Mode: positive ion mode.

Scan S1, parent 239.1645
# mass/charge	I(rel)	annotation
79.054	0.21	C6H7+
81.070	0.41	C6H9+
85.065	0.14	C5H9O+
91.054	0.26	C7H7+
93.070	0.25	C7H9+
95.086	0.46	C7H11+
97.065	0.28	C6H9O+
99.081	0.15	C6H11O+
105.070	0.59	C8H9+
107.086	0.15	C8H11+
109.065	0.21	C7H9O+
119.086	0.58	C9H11+
121.065	0.15	C8H9O+
123.081	0.37	C8H11O+
127.075	0.19	C7H11O2+
133.101	0.26	C10H13+
139.075	0.30	C8H11O2+
145.101	0.21	C11H13+
147.081	0.57
147.117	1.00	C11H15+
161.133	0.45	C12H17+
165.091	0.49	C10H13O2+
171.117	0.35	C13H15+
179.143	0.31	C12H19O+
189.128	0.83	C13H17O+
207.138	0.83	C13H19O2+
221.154	0.24	C14H21O2+
239.164	0.81	precursor
Composition C14H23O3+; not identified further. RT = 10.0 min

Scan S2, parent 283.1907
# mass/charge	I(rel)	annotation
79.054	0.09	C6H7+
81.070	0.22	C6H9+
83.049	0.06	C5H7O+
83.086	0.14	C6H11+
85.065	0.20	C5H9O+
93.070	0.24	C7H9+
95.049	0.08	C6H7O+
95.086	0.30	C7H11+
97.065	0.21	C6H9O+
107.086	0.26	C8H11+
109.101	0.21	C8H13+
111.044	0.07	C6H7O2+
111.081	0.11	C7H11O+
113.060	1.00	C6H9O2+
116.053	0.07
119.086	0.07	C9H11+
121.101	0.11	C9H13+
123.117	0.06	C9H15+
131.070	0.06	C6H11O3+
133.101	0.06	C10H13+
135.117	0.69	C10H15+
149.133	0.07	C11H17+
153.128	0.68	C10H17O+
171.138	0.23	C10H19O2+
237.185	0.08	C15H25O2+
247.170	0.06	C16H23O2+
265.122	0.07
265.180	0.30	C16H25O3+
Composition C16H27O4+; not identified further. RT = 9.9 min

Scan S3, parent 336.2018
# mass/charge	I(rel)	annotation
101.023	0.04
111.008	0.04
119.034	0.03
129.018	1.00	C5H5O4+
139.003	0.04
143.034	0.35	C6H7O4+
157.013	0.05	C6H5O5+
171.029	0.03
185.081	0.79
217.107	0.16	C10H17O5+
259.154	0.06	C13H23O5+
C15H30NO7+; most likely C15H26O7 as [M+NH4]+. No structure assigned. RT = 9.9 min.
Possible structures for C15H26O7 [M+NH4]+ (probability): 0.08 CCCCOC(=O)CC(O)(CC(=O)OCCCC)C(=O)OC (in silico) | 0.04 CCCCOC(=O)CC(O)(CC(=O)OC)C(=O)OCCCC (in silico) | 0.88 not listed

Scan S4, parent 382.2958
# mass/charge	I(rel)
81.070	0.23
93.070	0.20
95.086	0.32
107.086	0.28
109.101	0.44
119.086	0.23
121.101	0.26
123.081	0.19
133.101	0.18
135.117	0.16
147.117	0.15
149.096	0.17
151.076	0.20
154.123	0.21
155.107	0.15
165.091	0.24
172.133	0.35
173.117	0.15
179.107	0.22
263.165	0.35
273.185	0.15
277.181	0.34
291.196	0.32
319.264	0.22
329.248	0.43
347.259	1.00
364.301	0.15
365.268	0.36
Unassigned. RT = 9.9 min

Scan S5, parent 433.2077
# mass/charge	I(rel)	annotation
81.070	0.05	C6H9+
87.044	0.04
93.070	0.05	C7H9+
95.086	0.06	C7H11+
105.070	0.04
107.086	0.04	C8H11+
109.065	0.03
109.101	0.06	C8H13+
111.008	0.04
119.086	0.04	C9H11+
121.065	0.05	C8H9O+
121.101	0.04
122.068	0.03
123.081	0.04	C8H11O+
129.018	1.00	C5H5O4+
133.101	0.04	C10H13+
135.081	0.03
139.003	0.07
145.101	0.03
147.117	0.03
157.013	0.17	C6H5O5+
157.102	0.03
159.117	0.03
161.096	0.03
185.081	0.45	C9H13O4+
217.035	0.06	C8H9O7+
242.126	0.03
259.153	0.03
C20H33O10+; most likely C20H32O10 as [M+H]+. No structure assigned. RT = 10.0 min

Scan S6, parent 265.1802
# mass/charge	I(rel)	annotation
81.070	0.24	C6H9+
93.070	0.21	C7H9+
95.086	0.26	C7H11+
105.070	0.35	C8H9+
107.049	0.29	C7H7O+
107.086	0.23	C8H11+
109.101	0.16	C8H13+
119.086	0.29	C9H11+
121.101	0.22	C9H13+
125.096	0.19	C8H13O+
131.086	0.23	C10H11+
133.101	0.28	C10H13+
145.065	0.29	C10H9O+
145.101	0.24	C11H13+
147.117	0.26	C11H15+
157.102	0.33
159.117	0.34	C12H15+
173.133	0.34	C13H17+
175.112	0.96	C12H15O+
177.055	0.37
183.117	0.26	C14H15+
189.128	0.21	C13H17O+
201.128	0.97	C14H17O+
205.122	0.25	C13H17O2+
233.119	0.21
233.154	1.00	C15H21O2+
247.170	0.23	C16H23O2+
265.180	1.00	precursor
Composition C16H25O3+; not identified further. May be an in-source fragment of S2. RT = 9.9 min

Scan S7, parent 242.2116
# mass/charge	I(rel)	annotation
79.054	0.08	C6H7+
81.070	0.61	C6H9+
83.086	0.43	C6H11+
85.065	0.07	C5H9O+
91.054	0.07	C7H7+
93.070	0.13	C7H9+
95.086	1.00	C7H11+
97.101	0.63	C7H13+
105.070	0.07	C8H9+
107.086	0.21	C8H11+
109.101	0.64	C8H13+
111.080	0.10	C7H11O+
111.117	0.17	C8H15+
119.086	0.16	C9H11+
121.101	0.20	C9H13+
123.117	0.35	C9H15+
125.096	0.16	C8H13O+
133.101	0.31	C10H13+
135.117	0.06
137.096	0.12
147.117	0.19	C11H15+
151.112	0.13
161.133	0.09	C12H17+
165.164	0.11	C12H21+
189.164	0.76	C14H21+
207.175	0.38	C14H23O+
225.185	0.12	C14H25O2+
242.212	0.23	precursor
Composition C14H28NO2+; not identified further. RT = 9.9 min

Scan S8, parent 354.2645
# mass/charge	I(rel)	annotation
79.055	0.03
81.070	0.07	C6H9+
83.086	0.02
87.044	0.10	C4H7O2+
89.060	0.02
93.070	0.05	C7H9+
95.086	0.07	C7H11+
101.096	0.02
103.075	1.00	C5H11O2+
107.086	0.05	C8H11+
109.101	0.04	C8H13+
119.070	0.03
121.101	0.04
131.086	0.03
147.117	0.10	C11H15+
149.133	0.03
163.133	0.03
163.148	0.02
173.133	0.06	C13H17+
209.154	0.02
245.227	0.02
255.211	0.13	C19H27+
273.222	0.96	C19H29O+
301.216	0.03
319.227	0.12	C20H31O3+
C20H36NO4+; most likely C20H32O4 as [M+NH4]+. No structure assigned. RT = 9.9 min

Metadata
Source given for the study: environmental samples
MS platform: Q Exactive
Study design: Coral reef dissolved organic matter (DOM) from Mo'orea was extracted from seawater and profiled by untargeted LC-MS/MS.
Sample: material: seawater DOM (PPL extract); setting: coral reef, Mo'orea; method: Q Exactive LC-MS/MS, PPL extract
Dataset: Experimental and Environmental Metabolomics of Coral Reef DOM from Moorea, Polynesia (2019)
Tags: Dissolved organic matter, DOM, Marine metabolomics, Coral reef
